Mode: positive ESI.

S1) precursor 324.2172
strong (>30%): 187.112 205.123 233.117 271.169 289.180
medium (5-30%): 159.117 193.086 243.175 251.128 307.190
C18H30NO4+; most likely C18H26O4 as [M+NH4]+. No structure assigned. It comes off at 9.6 min.
Peaks:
- 159.117 C12H15+
- 193.086 C11H13O3+
- 205.123 C13H17O2+
- 243.175 C17H23O+
- 251.128 C14H19O4+
- 271.169 C18H23O2+
- 289.180 C18H25O3+
- 307.190 C18H27O4+

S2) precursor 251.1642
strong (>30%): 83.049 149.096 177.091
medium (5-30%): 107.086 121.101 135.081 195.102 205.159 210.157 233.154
The ion is C15H23O3+. It comes off at 9.6 min.
Peaks:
- 83.049 C5H7O+
- 107.086 C8H11+
- 121.101 C9H13+
- 135.081 C9H11O+
- 149.096 C10H13O+
- 177.091 C11H13O2+
- 195.102 C11H15O3+
- 205.159 C14H21O+
- 233.154 C15H21O2+

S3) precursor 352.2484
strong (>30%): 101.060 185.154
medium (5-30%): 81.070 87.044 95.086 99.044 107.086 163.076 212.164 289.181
The ion is C20H34NO4+. It comes off at 9.6 min.
Peaks:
- 81.070 C6H9+
- 87.044 C4H7O2+
- 95.086 C7H11+
- 99.044 C5H7O2+
- 101.060 C5H9O2+
- 107.086 C8H11+
- 163.076 C10H11O2+
- 185.154 C11H21O2+
- 212.164 C12H22NO2+
- 289.181 C18H25O3+

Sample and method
Source given for the study: Ocean Environmental Samples
Acquired on: Q Exactive
Method: Q Exactive
Title: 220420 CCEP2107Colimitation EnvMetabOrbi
Tags: Ocean
